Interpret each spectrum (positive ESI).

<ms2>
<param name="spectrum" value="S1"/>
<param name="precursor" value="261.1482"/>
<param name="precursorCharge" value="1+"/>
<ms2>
<peak mz="99.0440" intensity="36" label="C5H7O2+"/>
<peak mz="101.0598" intensity="18" label="C5H9O2+"/>
<peak mz="133.1013" intensity="24" label="C10H13+"/>
<peak mz="135.0805" intensity="12" label="C9H11O+"/>
<peak mz="147.0803" intensity="21" label="C10H11O+"/>
<peak mz="159.0802" intensity="19" label="C11H11O+"/>
<peak mz="161.0968" intensity="9" label="C11H13O+"/>
<peak mz="163.0758" intensity="11" label="C10H11O2+"/>
<peak mz="173.0964" intensity="14" label="C12H13O+"/>
<peak mz="183.1170" intensity="20" label="C14H15+"/>
<peak mz="187.1119" intensity="11" label="C13H15O+"/>
<peak mz="197.1324" intensity="15" label="C15H17+"/>
<peak mz="199.1116" intensity="29" label="C14H15O+"/>
<peak mz="201.1273" intensity="24" label="C14H17O+"/>
<peak mz="215.1433" intensity="45" label="C15H19O+"/>
<peak mz="225.1271" intensity="21" label="C16H17O+"/>
<peak mz="243.1379" intensity="100" label="C16H19O2+"/>
<peak mz="261.1483" intensity="64" label="C16H21O3+ precursor"/>
</ms2>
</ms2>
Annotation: Composition C16H21O3+; not identified further. Eluted at 256 s.

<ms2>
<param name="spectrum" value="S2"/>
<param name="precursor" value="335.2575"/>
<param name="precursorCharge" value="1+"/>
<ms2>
<peak mz="81.0700" intensity="47" label="C6H9+"/>
<peak mz="93.0698" intensity="34" label="C7H9+"/>
<peak mz="95.0855" intensity="100" label="C7H11+"/>
<peak mz="107.0855" intensity="67" label="C8H11+"/>
<peak mz="109.1010" intensity="63" label="C8H13+"/>
<peak mz="121.1011" intensity="60" label="C9H13+"/>
<peak mz="123.1164" intensity="27" label="C9H15+"/>
<peak mz="135.1168" intensity="45" label="C10H15+"/>
<peak mz="147.1167" intensity="38" label="C11H15+"/>
<peak mz="149.1323" intensity="96" label="C11H17+"/>
<peak mz="161.1325" intensity="24" label="C12H17+"/>
<peak mz="163.1479" intensity="39" label="C12H19+"/>
<peak mz="177.1635" intensity="33" label="C13H21+"/>
<peak mz="189.1642" intensity="26" label="C14H21+"/>
<peak mz="231.2111" intensity="26" label="C17H27+"/>
<peak mz="299.2364" intensity="29" label="C21H31O+"/>
<peak mz="317.2483" intensity="49" label="C21H33O2+"/>
<peak mz="335.2601" intensity="38" label="C21H35O3+ precursor"/>
</ms2>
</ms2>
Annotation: Composition C21H35O3+; not identified further. Eluted at 293 s.

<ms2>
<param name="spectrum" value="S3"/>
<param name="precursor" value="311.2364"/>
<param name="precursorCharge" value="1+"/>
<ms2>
<peak mz="56.9272" intensity="3"/>
<peak mz="77.0268" intensity="3"/>
<peak mz="81.0697" intensity="4" label="C6H9+"/>
<peak mz="145.1016" intensity="5" label="C11H13+"/>
<peak mz="147.1162" intensity="9" label="C11H15+"/>
<peak mz="159.1161" intensity="4" label="C12H15+"/>
<peak mz="162.0020" intensity="4"/>
<peak mz="201.1638" intensity="8" label="C15H21+"/>
<peak mz="217.1594" intensity="20" label="C15H21O+"/>
<peak mz="232.1787" intensity="4"/>
<peak mz="237.1621" intensity="5"/>
<peak mz="241.1958" intensity="6" label="C18H25+"/>
<peak mz="253.1951" intensity="30" label="C19H25+"/>
<peak mz="293.2267" intensity="17" label="C22H29+"/>
<peak mz="311.2361" intensity="100" label="C22H31O+ precursor"/>
</ms2>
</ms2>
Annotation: Composition C22H31O+; not identified further. Eluted at 268 s.

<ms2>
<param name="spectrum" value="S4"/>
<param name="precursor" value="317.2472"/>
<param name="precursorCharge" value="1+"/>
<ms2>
<peak mz="81.0701" intensity="38" label="C6H9+"/>
<peak mz="93.0698" intensity="30" label="C7H9+"/>
<peak mz="95.0855" intensity="77" label="C7H11+"/>
<peak mz="107.0855" intensity="48" label="C8H11+"/>
<peak mz="109.1012" intensity="29" label="C8H13+"/>
<peak mz="119.0857" intensity="20" label="C9H11+"/>
<peak mz="121.1012" intensity="50" label="C9H13+"/>
<peak mz="123.1166" intensity="22" label="C9H15+"/>
<peak mz="133.1011" intensity="25" label="C10H13+"/>
<peak mz="135.1168" intensity="46" label="C10H15+"/>
<peak mz="147.1169" intensity="41" label="C11H15+"/>
<peak mz="149.1327" intensity="59" label="C11H17+"/>
<peak mz="163.1478" intensity="28" label="C12H19+"/>
<peak mz="175.1487" intensity="24" label="C13H19+"/>
<peak mz="177.1642" intensity="23" label="C13H21+"/>
<peak mz="189.1638" intensity="30" label="C14H21+"/>
<peak mz="257.2263" intensity="32" label="C19H29+"/>
<peak mz="317.2476" intensity="100" label="C21H33O2+ precursor"/>
</ms2>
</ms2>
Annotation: Composition C21H33O2+; not identified further. Eluted at 270 s.

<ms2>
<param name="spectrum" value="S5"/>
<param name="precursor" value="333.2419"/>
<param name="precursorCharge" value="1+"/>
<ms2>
<peak mz="85.0649" intensity="33" label="C5H9O+"/>
<peak mz="93.0699" intensity="20" label="C7H9+"/>
<peak mz="95.0855" intensity="57" label="C7H11+"/>
<peak mz="107.0855" intensity="52" label="C8H11+"/>
<peak mz="109.1011" intensity="41" label="C8H13+"/>
<peak mz="119.0853" intensity="26" label="C9H11+"/>
<peak mz="121.1012" intensity="29" label="C9H13+"/>
<peak mz="133.1009" intensity="26" label="C10H13+"/>
<peak mz="135.1170" intensity="26" label="C10H15+"/>
<peak mz="147.1168" intensity="91" label="C11H15+"/>
<peak mz="149.1327" intensity="22" label="C11H17+"/>
<peak mz="161.1328" intensity="23" label="C12H17+"/>
<peak mz="175.1483" intensity="25" label="C13H19+"/>
<peak mz="255.2101" intensity="34" label="C19H27+"/>
<peak mz="273.2218" intensity="27" label="C19H29O+"/>
<peak mz="297.2207" intensity="52" label="C21H29O+"/>
<peak mz="315.2315" intensity="100" label="C21H31O2+"/>
<peak mz="333.2415" intensity="37" label="C21H33O3+ precursor"/>
</ms2>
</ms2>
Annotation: Likely formula C21H32O3 ([M+H]+, ion C21H33O3+). Eluted at 302 s.
Ranked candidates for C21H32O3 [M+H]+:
Alfaxalone, CC(=O)C1CCC2C3CCC4CC(O)CCC4(C)C3C(=O)CC12C 0.24
CC(=O)C1CCC2C3CCC4CCC(O)CC4(C)C3C(=O)CC12C 0.06
CC(=O)C1CCC2C3CCC4CCCC(O)C4(C)C3C(=O)CC12C 0.05
CC(=O)C1CCC2C3CCC4CC(O)C(=O)CC4(C)C3CCC12C 0.05
CC(=O)C1CCC2(C)C(CCC3C4CCC(=O)OC4(C)CCC32)C1 (in silico) 0.03
something else 0.57

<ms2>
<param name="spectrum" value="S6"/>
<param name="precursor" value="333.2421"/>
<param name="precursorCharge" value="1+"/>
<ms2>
<peak mz="81.0701" intensity="20" label="C6H9+"/>
<peak mz="93.0698" intensity="15" label="C7H9+"/>
<peak mz="95.0855" intensity="21" label="C7H11+"/>
<peak mz="107.0854" intensity="22" label="C8H11+"/>
<peak mz="119.0856" intensity="13" label="C9H11+"/>
<peak mz="121.1012" intensity="19" label="C9H13+"/>
<peak mz="133.1012" intensity="14" label="C10H13+"/>
<peak mz="135.1167" intensity="19" label="C10H15+"/>
<peak mz="145.1008" intensity="12" label="C11H13+"/>
<peak mz="147.1166" intensity="13" label="C11H15+"/>
<peak mz="149.1325" intensity="26" label="C11H17+"/>
<peak mz="159.1164" intensity="12" label="C12H15+"/>
<peak mz="161.1327" intensity="16" label="C12H17+"/>
<peak mz="175.1481" intensity="17" label="C13H19+"/>
<peak mz="183.1016" intensity="19" label="C10H15O3+"/>
<peak mz="289.2158" intensity="14" label="C19H29O2+"/>
<peak mz="315.2314" intensity="23" label="C21H31O2+"/>
<peak mz="333.2421" intensity="100" label="C21H33O3+ precursor"/>
</ms2>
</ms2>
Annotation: Composition C21H33O3+; not identified further. Eluted at 255 s.
Ranked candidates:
Alfaxalone, CC(=O)C1CCC2C3CCC4CC(O)CCC4(C)C3C(=O)CC12C as [M+H]+ 0.28
CC12CCC(O)CC1CCC1C2CCC2(C)C1CCC2(O)CC(=O)O as [M+H-H2O]+ 0.09
Tetrahydrodeoxycortisol, CC12CCC(O)CC1CCC1C2CCC2(C)C1CCC2(O)C(=O)CO as [M+H-H2O]+ 0.07
CC12CCCC1C1CCC3CC(CC(=O)O)C=C(O)C3(C)C1CC2 as [M+H]+ 0.04
something else 0.52

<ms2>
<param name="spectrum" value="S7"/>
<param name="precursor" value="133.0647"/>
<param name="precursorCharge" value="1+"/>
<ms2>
<peak mz="55.0184" intensity="2"/>
<peak mz="72.9375" intensity="3"/>
<peak mz="79.0542" intensity="3" label="C6H7+"/>
<peak mz="91.0541" intensity="11" label="C7H7+"/>
<peak mz="99.9080" intensity="2"/>
<peak mz="103.0540" intensity="4" label="C8H7+"/>
<peak mz="105.0698" intensity="63" label="C8H9+"/>
<peak mz="114.0734" intensity="2"/>
<peak mz="133.0648" intensity="100" label="C9H9O+ precursor"/>
</ms2>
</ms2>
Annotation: Composition C9H9O+; not identified further. Eluted at 253 s.

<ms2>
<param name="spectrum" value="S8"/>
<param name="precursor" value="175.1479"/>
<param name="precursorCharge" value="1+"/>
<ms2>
<peak mz="67.0546" intensity="4" label="C5H7+"/>
<peak mz="75.9245" intensity="3"/>
<peak mz="79.0542" intensity="4" label="C6H7+"/>
<peak mz="81.0699" intensity="15" label="C6H9+"/>
<peak mz="91.0541" intensity="7" label="C7H7+"/>
<peak mz="92.9000" intensity="5"/>
<peak mz="93.0698" intensity="6" label="C7H9+"/>
<peak mz="95.0854" intensity="6" label="C7H11+"/>
<peak mz="105.0698" intensity="21" label="C8H9+"/>
<peak mz="114.1565" intensity="4"/>
<peak mz="119.0854" intensity="33" label="C9H11+"/>
<peak mz="133.1013" intensity="35" label="C10H13+"/>
<peak mz="133.9269" intensity="5"/>
<peak mz="135.0443" intensity="4"/>
<peak mz="147.0816" intensity="4"/>
<peak mz="147.1167" intensity="17" label="C11H15+"/>
<peak mz="151.9384" intensity="17"/>
<peak mz="175.1481" intensity="100" label="C13H19+ precursor"/>
</ms2>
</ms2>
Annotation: Composition C13H19+; not identified further. Eluted at 280 s.

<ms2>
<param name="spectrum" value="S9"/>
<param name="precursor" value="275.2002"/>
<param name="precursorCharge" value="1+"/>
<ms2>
<peak mz="67.0545" intensity="10" label="C5H7+"/>
<peak mz="79.0542" intensity="8" label="C6H7+"/>
<peak mz="81.0700" intensity="8" label="C6H9+"/>
<peak mz="83.0857" intensity="5" label="C6H11+"/>
<peak mz="91.0542" intensity="19" label="C7H7+"/>
<peak mz="93.0700" intensity="7" label="C7H9+"/>
<peak mz="95.0852" intensity="6" label="C7H11+"/>
<peak mz="105.0697" intensity="18" label="C8H9+"/>
<peak mz="107.0855" intensity="8" label="C8H11+"/>
<peak mz="119.0854" intensity="21" label="C9H11+"/>
<peak mz="121.1012" intensity="17" label="C9H13+"/>
<peak mz="131.0856" intensity="16" label="C10H11+"/>
<peak mz="133.1012" intensity="26" label="C10H13+"/>
<peak mz="135.0804" intensity="7" label="C9H11O+"/>
<peak mz="147.1167" intensity="23" label="C11H15+"/>
<peak mz="163.1106" intensity="7"/>
<peak mz="257.1889" intensity="8" label="C18H25O+"/>
<peak mz="275.1996" intensity="100" label="C18H27O2+ precursor"/>
</ms2>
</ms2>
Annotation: Composition C18H27O2+; not identified further. Class: Fatty Acyls. Eluted at 257 s.

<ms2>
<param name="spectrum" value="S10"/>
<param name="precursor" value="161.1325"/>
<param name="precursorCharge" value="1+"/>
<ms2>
<peak mz="59.9809" intensity="7"/>
<peak mz="105.0699" intensity="66" label="C8H9+"/>
<peak mz="119.0853" intensity="65" label="C9H11+"/>
<peak mz="119.9569" intensity="15"/>
<peak mz="124.1078" intensity="8"/>
<peak mz="133.0643" intensity="11"/>
<peak mz="133.1015" intensity="20" label="C10H13+"/>
<peak mz="161.1327" intensity="100" label="C12H17+ precursor"/>
</ms2>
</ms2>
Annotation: Composition C12H17+; not identified further. Eluted at 281 s.
Ranked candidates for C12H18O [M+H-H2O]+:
1-ethenyl-2-methyl-5-prop-1-en-2-ylcyclohex-2-en-1-ol, C=CC1(O)CC(C(=C)C)CC=C1C 0.06
CC1(C)C2CC=C(C3(O)CC3)C1C2 0.06
3-(6,6-dimethyl-2-bicyclo[3.1.1]hept-2-enyl)prop-2-en-1-ol, CC1(C)C2CC=C(C=CCO)C1C2 0.04
4,7-dimethyl-2,3,4,4a,5,6-hexahydronaphthalen-2-ol, CC1=CC2=CC(O)CC(C)C2CC1 0.03
something else 0.81

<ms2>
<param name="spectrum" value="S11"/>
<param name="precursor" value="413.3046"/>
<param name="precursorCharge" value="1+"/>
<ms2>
<peak mz="81.0699" intensity="11" label="C6H9+"/>
<peak mz="93.0698" intensity="13" label="C7H9+"/>
<peak mz="95.0855" intensity="28" label="C7H11+"/>
<peak mz="105.0700" intensity="11" label="C8H9+"/>
<peak mz="107.0857" intensity="14" label="C8H11+"/>
<peak mz="119.0855" intensity="12" label="C9H11+"/>
<peak mz="121.1010" intensity="11" label="C9H13+"/>
<peak mz="145.1010" intensity="27" label="C11H13+"/>
<peak mz="147.1169" intensity="13" label="C11H15+"/>
<peak mz="157.1014" intensity="9" label="C12H13+"/>
<peak mz="159.1169" intensity="31" label="C12H15+"/>
<peak mz="161.1327" intensity="14" label="C12H17+"/>
<peak mz="173.1321" intensity="11" label="C13H17+"/>
<peak mz="199.1460" intensity="9"/>
<peak mz="213.1631" intensity="12" label="C16H21+"/>
<peak mz="227.1794" intensity="11" label="C17H23+"/>
<peak mz="255.2118" intensity="10"/>
<peak mz="413.3047" intensity="100" label="C27H41O3+ precursor"/>
</ms2>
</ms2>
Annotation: Composition C27H41O3+; not identified further. Eluted at 299 s.

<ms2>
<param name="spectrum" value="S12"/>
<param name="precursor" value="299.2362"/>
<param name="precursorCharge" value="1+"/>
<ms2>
<peak mz="85.0648" intensity="7" label="C5H9O+"/>
<peak mz="95.0855" intensity="21" label="C7H11+"/>
<peak mz="107.0854" intensity="8" label="C8H11+"/>
<peak mz="109.1011" intensity="7" label="C8H13+"/>
<peak mz="119.0856" intensity="7" label="C9H11+"/>
<peak mz="121.1011" intensity="16" label="C9H13+"/>
<peak mz="133.1012" intensity="14" label="C10H13+"/>
<peak mz="159.1167" intensity="14" label="C12H15+"/>
<peak mz="161.1322" intensity="7" label="C12H17+"/>
<peak mz="173.1329" intensity="15" label="C13H17+"/>
<peak mz="175.1482" intensity="6" label="C13H19+"/>
<peak mz="187.1475" intensity="6" label="C14H19+"/>
<peak mz="189.1278" intensity="6" label="C13H17O+"/>
<peak mz="225.1647" intensity="8"/>
<peak mz="255.2114" intensity="15" label="C19H27+"/>
<peak mz="281.2257" intensity="43" label="C21H29+"/>
<peak mz="282.2294" intensity="6"/>
<peak mz="299.2359" intensity="100" label="C21H31O+ precursor"/>
</ms2>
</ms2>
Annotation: Composition C21H31O+; not identified further. Class: Steroids and steroid derivatives. Eluted at 292 s.

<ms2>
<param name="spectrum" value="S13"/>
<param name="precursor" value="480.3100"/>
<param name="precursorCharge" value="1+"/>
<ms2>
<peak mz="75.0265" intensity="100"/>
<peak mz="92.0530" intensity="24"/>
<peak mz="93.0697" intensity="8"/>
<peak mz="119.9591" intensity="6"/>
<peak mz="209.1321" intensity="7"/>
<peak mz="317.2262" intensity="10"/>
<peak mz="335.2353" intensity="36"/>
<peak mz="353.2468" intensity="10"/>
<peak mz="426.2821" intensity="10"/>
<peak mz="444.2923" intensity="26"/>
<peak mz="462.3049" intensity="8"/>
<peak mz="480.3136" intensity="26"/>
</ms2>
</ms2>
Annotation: Unassigned. Eluted at 287 s.

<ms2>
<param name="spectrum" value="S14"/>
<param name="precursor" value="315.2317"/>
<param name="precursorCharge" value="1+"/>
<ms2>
<peak mz="81.0701" intensity="15" label="C6H9+"/>
<peak mz="93.0699" intensity="13" label="C7H9+"/>
<peak mz="95.0852" intensity="24" label="C7H11+"/>
<peak mz="107.0856" intensity="16" label="C8H11+"/>
<peak mz="109.1012" intensity="20" label="C8H13+"/>
<peak mz="119.0857" intensity="14" label="C9H11+"/>
<peak mz="121.1009" intensity="7" label="C9H13+"/>
<peak mz="133.1013" intensity="18" label="C10H13+"/>
<peak mz="135.1169" intensity="14" label="C10H15+"/>
<peak mz="147.1169" intensity="11" label="C11H15+"/>
<peak mz="159.1167" intensity="13" label="C12H15+"/>
<peak mz="161.1318" intensity="20" label="C12H17+"/>
<peak mz="173.1324" intensity="12" label="C13H17+"/>
<peak mz="175.1479" intensity="7" label="C13H19+"/>
<peak mz="199.1482" intensity="6" label="C15H19+"/>
<peak mz="255.2104" intensity="32" label="C19H27+"/>
<peak mz="297.2216" intensity="15" label="C21H29O+"/>
<peak mz="315.2322" intensity="100" label="C21H31O2+ precursor"/>
</ms2>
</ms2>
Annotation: Composition C21H31O2+; not identified further. Eluted at 254 s.

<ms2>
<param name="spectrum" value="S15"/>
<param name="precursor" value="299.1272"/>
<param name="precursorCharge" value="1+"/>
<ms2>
<peak mz="105.0700" intensity="2" label="C8H9+"/>
<peak mz="107.0491" intensity="67" label="C7H7O+ (piece *Cc1cccc(O)c1)"/>
<peak mz="121.0653" intensity="4" label="C8H9O+"/>
<peak mz="133.0647" intensity="100" label="C9H9O+"/>
<peak mz="134.0689" intensity="5"/>
<peak mz="145.0654" intensity="6" label="C10H9O+"/>
<peak mz="149.0597" intensity="8" label="C9H9O2+"/>
<peak mz="159.0809" intensity="7" label="C11H11O+"/>
<peak mz="235.1113" intensity="9" label="C17H15O+"/>
<peak mz="245.0963" intensity="9" label="C18H13O+"/>
<peak mz="263.1065" intensity="21" label="C18H15O2+"/>
<peak mz="281.1167" intensity="14" label="C18H17O3+"/>
<peak mz="299.1303" intensity="5" label="C18H19O4+ precursor"/>
</ms2>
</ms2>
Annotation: Neutral formula C18H18O4 ([M+H]+); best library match Enterolactone, SMILES O=C1OCC(Cc2cccc(O)c2)C1Cc1cccc(O)c1. Compound class: Furanoid lignans. Eluted at 255 s.

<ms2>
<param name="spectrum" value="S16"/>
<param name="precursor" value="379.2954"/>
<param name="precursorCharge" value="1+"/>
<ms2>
<peak mz="67.0546" intensity="17" label="C5H7+"/>
<peak mz="69.0703" intensity="6" label="C5H9+"/>
<peak mz="72.0810" intensity="62" label="C4H10N+"/>
<peak mz="81.0701" intensity="7" label="C6H9+"/>
<peak mz="123.1166" intensity="7" label="C9H15+"/>
<peak mz="147.0800" intensity="15" label="C10H11O+"/>
<peak mz="151.0756" intensity="7" label="C9H11O2+"/>
<peak mz="163.0753" intensity="7" label="C10H11O2+"/>
<peak mz="175.0757" intensity="13" label="C11H11O2+"/>
<peak mz="175.1109" intensity="6" label="C12H15O+"/>
<peak mz="194.1181" intensity="4" label="C11H16NO2+"/>
<peak mz="245.1914" intensity="13"/>
<peak mz="273.1852" intensity="15"/>
<peak mz="290.2118" intensity="8" label="C18H28NO2+"/>
<peak mz="344.2576" intensity="48" label="C22H34NO2+"/>
<peak mz="361.2854" intensity="100" label="C22H37N2O2+"/>
<peak mz="362.2891" intensity="16"/>
<peak mz="379.2961" intensity="24" label="C22H39N2O3+ precursor"/>
</ms2>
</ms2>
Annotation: Likely formula C22H38N2O3 ([M+H]+, ion C22H39N2O3+). Eluted at 276 s.

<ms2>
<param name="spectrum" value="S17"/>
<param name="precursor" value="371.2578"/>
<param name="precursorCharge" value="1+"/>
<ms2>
<peak mz="81.0702" intensity="7" label="C6H9+"/>
<peak mz="93.0699" intensity="8" label="C7H9+"/>
<peak mz="95.0856" intensity="20" label="C7H11+"/>
<peak mz="105.0700" intensity="6" label="C8H9+"/>
<peak mz="107.0854" intensity="8" label="C8H11+"/>
<peak mz="121.0648" intensity="8" label="C8H9O+"/>
<peak mz="121.1010" intensity="7" label="C9H13+"/>
<peak mz="131.0860" intensity="8" label="C10H11+"/>
<peak mz="133.1013" intensity="8" label="C10H13+"/>
<peak mz="135.1163" intensity="9" label="C10H15+"/>
<peak mz="145.1011" intensity="9" label="C11H13+"/>
<peak mz="147.1162" intensity="8" label="C11H15+"/>
<peak mz="157.1013" intensity="27" label="C12H13+"/>
<peak mz="175.1117" intensity="18" label="C12H15O+"/>
<peak mz="177.1271" intensity="7" label="C12H17O+"/>
<peak mz="335.2377" intensity="8" label="C24H31O+"/>
<peak mz="353.2484" intensity="33" label="C24H33O2+"/>
<peak mz="371.2573" intensity="100" label="C24H35O3+ precursor"/>
</ms2>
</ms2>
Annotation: Composition C24H35O3+; not identified further. Class: Steroids and steroid derivatives. Eluted at 291 s.
Ranked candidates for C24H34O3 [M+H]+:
CC(CCC(=O)O)C1CCC2C3C(=O)C=C4C=CCCC4(C)C3CCC12C (in silico) 0.05
3-Oxo-5beta-chola-7,9(11)-dien-24-oic Acid, CC(CCC(=O)O)C1CCC2C3=CCC4CC(=O)CCC4(C)C3=CCC21C 0.05
something else 0.90

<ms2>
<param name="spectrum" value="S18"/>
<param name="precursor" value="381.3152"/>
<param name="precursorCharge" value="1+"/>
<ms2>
<peak mz="81.0703" intensity="17" label="C6H9+"/>
<peak mz="107.0860" intensity="15" label="C8H11+"/>
<peak mz="109.1016" intensity="20" label="C8H13+"/>
<peak mz="121.1014" intensity="5" label="C9H13+"/>
<peak mz="133.1015" intensity="8" label="C10H13+"/>
<peak mz="145.1017" intensity="19" label="C11H13+"/>
<peak mz="147.1169" intensity="7" label="C11H15+"/>
<peak mz="149.1328" intensity="6" label="C11H17+"/>
<peak mz="159.1176" intensity="19" label="C12H15+"/>
<peak mz="161.1330" intensity="7" label="C12H17+"/>
<peak mz="173.1328" intensity="6" label="C13H17+"/>
<peak mz="213.1644" intensity="13" label="C16H21+"/>
<peak mz="227.1805" intensity="7"/>
<peak mz="241.1948" intensity="6" label="C18H25+"/>
<peak mz="253.1963" intensity="7"/>
<peak mz="255.2109" intensity="6" label="C19H27+"/>
<peak mz="363.3042" intensity="7" label="C27H39+"/>
<peak mz="381.3156" intensity="100" label="C27H41O+ precursor"/>
</ms2>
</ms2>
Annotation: Composition C27H41O+; not identified further. Class: Steroids and steroid derivatives. Eluted at 303 s.

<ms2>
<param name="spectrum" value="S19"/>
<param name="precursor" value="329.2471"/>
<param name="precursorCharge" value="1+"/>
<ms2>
<peak mz="81.0701" intensity="11" label="C6H9+"/>
<peak mz="95.0853" intensity="12" label="C7H11+"/>
<peak mz="107.0857" intensity="11" label="C8H11+"/>
<peak mz="119.0855" intensity="13" label="C9H11+"/>
<peak mz="121.1013" intensity="12" label="C9H13+"/>
<peak mz="133.1007" intensity="10" label="C10H13+"/>
<peak mz="135.1170" intensity="27" label="C10H15+"/>
<peak mz="145.1015" intensity="12" label="C11H13+"/>
<peak mz="147.1168" intensity="26" label="C11H15+"/>
<peak mz="149.1323" intensity="21" label="C11H17+"/>
<peak mz="159.1174" intensity="10" label="C12H15+"/>
<peak mz="161.1324" intensity="56" label="C12H17+"/>
<peak mz="173.1326" intensity="25" label="C13H17+"/>
<peak mz="175.1481" intensity="24" label="C13H19+"/>
<peak mz="193.1218" intensity="19" label="C12H17O2+"/>
<peak mz="255.2106" intensity="94" label="C19H27+"/>
<peak mz="311.2382" intensity="10"/>
<peak mz="329.2476" intensity="100" label="C22H33O2+ precursor"/>
</ms2>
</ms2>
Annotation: Composition C22H33O2+; not identified further. Class: Steroids and steroid derivatives. Eluted at 279 s.

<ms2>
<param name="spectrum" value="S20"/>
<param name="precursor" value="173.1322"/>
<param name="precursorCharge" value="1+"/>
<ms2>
<peak mz="74.0738" intensity="3"/>
<peak mz="90.9031" intensity="18"/>
<peak mz="105.0697" intensity="4" label="C8H9+"/>
<peak mz="117.0700" intensity="13" label="C9H9+"/>
<peak mz="120.9960" intensity="3"/>
<peak mz="122.0191" intensity="7"/>
<peak mz="131.0854" intensity="38" label="C10H11+"/>
<peak mz="131.9295" intensity="7"/>
<peak mz="145.1011" intensity="25" label="C11H13+"/>
<peak mz="149.9405" intensity="26"/>
<peak mz="150.0144" intensity="18"/>
<peak mz="151.1444" intensity="3"/>
<peak mz="158.1095" intensity="6" label="C12H14+•"/>
<peak mz="167.9382" intensity="4"/>
<peak mz="173.1323" intensity="100" label="C13H17+ precursor"/>
</ms2>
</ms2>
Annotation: Composition C13H17+; not identified further. Possibly formed in the source. Eluted at 269 s.

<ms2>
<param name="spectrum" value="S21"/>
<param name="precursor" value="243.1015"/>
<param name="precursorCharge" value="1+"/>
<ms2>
<peak mz="105.0700" intensity="12" label="C8H9+"/>
<peak mz="107.0491" intensity="51" label="C7H7O+ hydroxybenzyl"/>
<peak mz="123.0440" intensity="77" label="C7H7O2+"/>
<peak mz="124.0475" intensity="4"/>
<peak mz="133.0647" intensity="100" label="C9H9O+"/>
<peak mz="134.0683" intensity="6"/>
<peak mz="137.0599" intensity="3" label="C8H9O2+"/>
<peak mz="149.0595" intensity="5" label="C9H9O2+ (piece *C1COc2cc(O)ccc2C1)"/>
<peak mz="243.1016" intensity="9" label="C15H15O3+ precursor"/>
</ms2>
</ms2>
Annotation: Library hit: Equol; C15H14O3; [M+H]+; Oc1ccc(C2COc3cc(O)ccc3C2)cc1. Class: Phenylpropanoids and polyketides > Isoflavonoids. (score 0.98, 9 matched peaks). Eluted at 248 s.

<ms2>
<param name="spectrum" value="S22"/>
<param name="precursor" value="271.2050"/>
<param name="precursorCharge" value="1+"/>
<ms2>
<peak mz="69.9733" intensity="5"/>
<peak mz="95.0858" intensity="5" label="C7H11+"/>
<peak mz="113.1252" intensity="8"/>
<peak mz="133.1010" intensity="6" label="C10H13+"/>
<peak mz="147.1172" intensity="8" label="C11H15+"/>
<peak mz="159.1182" intensity="7"/>
<peak mz="173.1323" intensity="7" label="C13H17+"/>
<peak mz="201.1640" intensity="8" label="C15H21+"/>
<peak mz="253.1948" intensity="38" label="C19H25+"/>
<peak mz="271.2052" intensity="100" label="C19H27O+ precursor"/>
</ms2>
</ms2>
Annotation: Composition C19H27O+; not identified further. Class: Steroids and steroid derivatives. Eluted at 269 s.

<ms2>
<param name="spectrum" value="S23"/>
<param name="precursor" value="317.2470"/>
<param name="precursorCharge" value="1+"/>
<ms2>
<peak mz="81.0699" intensity="41" label="C6H9+"/>
<peak mz="93.0699" intensity="32" label="C7H9+"/>
<peak mz="95.0855" intensity="81" label="C7H11+"/>
<peak mz="107.0854" intensity="54" label="C8H11+"/>
<peak mz="109.1012" intensity="45" label="C8H13+"/>
<peak mz="119.0856" intensity="26" label="C9H11+"/>
<peak mz="121.1011" intensity="51" label="C9H13+"/>
<peak mz="133.1011" intensity="29" label="C10H13+"/>
<peak mz="135.1168" intensity="40" label="C10H15+"/>
<peak mz="147.1167" intensity="42" label="C11H15+"/>
<peak mz="149.1325" intensity="72" label="C11H17+"/>
<peak mz="161.1325" intensity="31" label="C12H17+"/>
<peak mz="163.1480" intensity="47" label="C12H19+"/>
<peak mz="175.1481" intensity="25" label="C13H19+"/>
<peak mz="177.1636" intensity="34" label="C13H21+"/>
<peak mz="189.1636" intensity="36" label="C14H21+"/>
<peak mz="257.2262" intensity="44" label="C19H29+"/>
<peak mz="317.2472" intensity="100" label="C21H33O2+ precursor"/>
</ms2>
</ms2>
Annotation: Composition C21H33O2+; not identified further. Eluted at 291 s.

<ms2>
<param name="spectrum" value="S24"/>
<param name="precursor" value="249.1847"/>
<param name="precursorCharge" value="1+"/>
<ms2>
<peak mz="66.9368" intensity="4"/>
<peak mz="67.0546" intensity="6" label="C5H7+"/>
<peak mz="69.0706" intensity="5" label="C5H9+"/>
<peak mz="79.0545" intensity="9" label="C6H7+"/>
<peak mz="81.0701" intensity="11" label="C6H9+"/>
<peak mz="93.0698" intensity="25" label="C7H9+"/>
<peak mz="95.0856" intensity="18" label="C7H11+"/>
<peak mz="107.0854" intensity="17" label="C8H11+"/>
<peak mz="121.1013" intensity="62" label="C9H13+"/>
<peak mz="123.0439" intensity="5" label="C7H7O2+"/>
<peak mz="133.1012" intensity="7" label="C10H13+"/>
<peak mz="135.1170" intensity="25" label="C10H15+"/>
<peak mz="137.0965" intensity="7" label="C9H13O+"/>
<peak mz="197.9449" intensity="4"/>
<peak mz="213.1622" intensity="7"/>
<peak mz="231.1745" intensity="7" label="C16H23O+"/>
<peak mz="249.1847" intensity="100" label="C16H25O2+ precursor"/>
</ms2>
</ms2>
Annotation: Composition C16H25O2+; not identified further. Eluted at 267 s.

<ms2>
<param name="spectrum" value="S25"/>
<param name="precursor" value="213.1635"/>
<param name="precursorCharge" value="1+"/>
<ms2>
<peak mz="77.8859" intensity="4"/>
<peak mz="88.0759" intensity="9"/>
<peak mz="105.0705" intensity="5" label="C8H9+"/>
<peak mz="119.0859" intensity="7" label="C9H11+"/>
<peak mz="131.0858" intensity="23" label="C10H11+"/>
<peak mz="131.9303" intensity="20"/>
<peak mz="133.1006" intensity="7" label="C10H13+"/>
<peak mz="143.0864" intensity="5" label="C11H11+"/>
<peak mz="149.9411" intensity="30"/>
<peak mz="157.1021" intensity="31" label="C12H13+"/>
<peak mz="171.1171" intensity="10" label="C13H15+"/>
<peak mz="213.1634" intensity="100" label="C16H21+ precursor"/>
</ms2>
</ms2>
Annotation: Composition C16H21+; not identified further. Eluted at 266 s.
Ranked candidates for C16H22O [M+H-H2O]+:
1,1,4a-trimethyl-3,4,9,9a-tetrahydro-2H-fluoren-9-ol, CC1(C)CCCC2(C)c3ccccc3C(O)C12 0.08
1,4a-dimethyl-2,3,4,9,10,10a-hexahydrophenanthren-1-ol, CC1(O)CCCC2(C)c3ccccc3CCC12 0.06
2,4a-dimethyl-1,3,4,9,10,10a-hexahydrophenanthren-2-ol, CC1(O)CCC2(C)c3ccccc3CCC2C1 0.05
something else 0.81

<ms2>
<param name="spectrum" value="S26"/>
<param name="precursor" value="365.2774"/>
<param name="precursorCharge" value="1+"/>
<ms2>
<peak mz="61.9168" intensity="4"/>
<peak mz="84.9183" intensity="6"/>
<peak mz="95.1154" intensity="5"/>
<peak mz="95.8555" intensity="5"/>
<peak mz="126.0525" intensity="63" label="C4H9NNaO2+"/>
<peak mz="222.2470" intensity="5"/>
<peak mz="240.2317" intensity="35" label="C15H30NO+"/>
<peak mz="262.2145" intensity="43" label="C15H29NNaO+"/>
<peak mz="307.2714" intensity="65" label="C17H36N2NaO+"/>
<peak mz="365.2770" intensity="100" label="C19H38N2NaO3+ precursor"/>
</ms2>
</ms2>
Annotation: [M+Na]+ of C19H38N2O3: Lauramidopropyl betaine, CCCCCCCCCCCC(=O)NCCC[N+](C)(C)CC(=O)[O-], or an isomer much like it. Eluted at 294 s.
Ranked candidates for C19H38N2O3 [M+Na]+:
Lauramidopropyl betaine, CCCCCCCCCCCC(=O)NCCC[N+](C)(C)CC(=O)[O-] 0.93
something else 0.07

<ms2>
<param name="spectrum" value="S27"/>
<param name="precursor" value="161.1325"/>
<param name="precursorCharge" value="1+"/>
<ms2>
<peak mz="55.0547" intensity="2" label="C4H7+"/>
<peak mz="67.0545" intensity="4" label="C5H7+"/>
<peak mz="69.0701" intensity="3" label="C5H9+"/>
<peak mz="78.9306" intensity="2"/>
<peak mz="79.0544" intensity="2" label="C6H7+"/>
<peak mz="81.0701" intensity="10" label="C6H9+"/>
<peak mz="91.0541" intensity="13" label="C7H7+"/>
<peak mz="93.0699" intensity="8" label="C7H9+"/>
<peak mz="95.0855" intensity="3" label="C7H11+"/>
<peak mz="105.0698" intensity="42" label="C8H9+"/>
<peak mz="106.0730" intensity="3"/>
<peak mz="107.0852" intensity="3" label="C8H11+"/>
<peak mz="117.0865" intensity="2"/>
<peak mz="119.0855" intensity="50" label="C9H11+"/>
<peak mz="119.9572" intensity="3"/>
<peak mz="133.1009" intensity="26" label="C10H13+"/>
<peak mz="159.1175" intensity="2"/>
<peak mz="161.1325" intensity="100" label="C12H17+ precursor"/>
</ms2>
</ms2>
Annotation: Composition C12H17+; not identified further. Eluted at 303 s.

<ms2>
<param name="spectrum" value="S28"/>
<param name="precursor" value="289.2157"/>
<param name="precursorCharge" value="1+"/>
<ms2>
<peak mz="81.0698" intensity="27" label="C6H9+"/>
<peak mz="90.9765" intensity="33"/>
<peak mz="93.0697" intensity="26" label="C7H9+"/>
<peak mz="95.0854" intensity="33" label="C7H11+"/>
<peak mz="97.1010" intensity="35" label="C7H13+"/>
<peak mz="105.0699" intensity="18" label="C8H9+"/>
<peak mz="107.0852" intensity="33" label="C8H11+"/>
<peak mz="109.1009" intensity="34" label="C8H13+"/>
<peak mz="119.0853" intensity="18" label="C9H11+"/>
<peak mz="121.1010" intensity="36" label="C9H13+"/>
<peak mz="133.1009" intensity="40" label="C10H13+"/>
<peak mz="135.1162" intensity="27" label="C10H15+"/>
<peak mz="147.1167" intensity="26" label="C11H15+"/>
<peak mz="149.1325" intensity="54" label="C11H17+"/>
<peak mz="159.1172" intensity="17" label="C12H15+"/>
<peak mz="193.1221" intensity="21" label="C12H17O2+"/>
<peak mz="229.1947" intensity="72" label="C17H25+"/>
<peak mz="289.2151" intensity="100" label="C19H29O2+ precursor"/>
</ms2>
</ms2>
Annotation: Composition C19H29O2+; not identified further. Eluted at 255 s.

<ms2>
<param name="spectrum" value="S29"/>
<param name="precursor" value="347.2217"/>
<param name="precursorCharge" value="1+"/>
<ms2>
<peak mz="85.0649" intensity="60" label="C5H9O+"/>
<peak mz="107.0856" intensity="4" label="C8H11+"/>
<peak mz="121.1008" intensity="4" label="C9H13+"/>
<peak mz="171.1170" intensity="4" label="C13H15+"/>
<peak mz="185.1326" intensity="3" label="C14H17+"/>
<peak mz="209.1323" intensity="3"/>
<peak mz="223.1483" intensity="4"/>
<peak mz="229.1583" intensity="4" label="C16H21O+"/>
<peak mz="241.1582" intensity="6" label="C17H21O+"/>
<peak mz="251.1789" intensity="7" label="C19H23+"/>
<peak mz="267.1741" intensity="5" label="C19H23O+"/>
<peak mz="269.1898" intensity="22" label="C19H25O+"/>
<peak mz="283.2053" intensity="4" label="C20H27O+"/>
<peak mz="287.2000" intensity="8" label="C19H27O2+"/>
<peak mz="293.1891" intensity="4" label="C21H25O+"/>
<peak mz="311.1992" intensity="11" label="C21H27O2+"/>
<peak mz="329.2106" intensity="12" label="C21H29O3+"/>
<peak mz="347.2216" intensity="100" label="C21H31O4+ precursor"/>
</ms2>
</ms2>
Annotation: Composition C21H31O4+; not identified further. Class: Steroids and steroid derivatives. Eluted at 262 s.

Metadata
Species: Rattus
MS platform: Q Exactive
Preparation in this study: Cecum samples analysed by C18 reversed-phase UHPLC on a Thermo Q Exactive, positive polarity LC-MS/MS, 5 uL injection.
Material: cecum
Method: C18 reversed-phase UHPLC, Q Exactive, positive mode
Dataset: SEED - Rat Cecum
Accession: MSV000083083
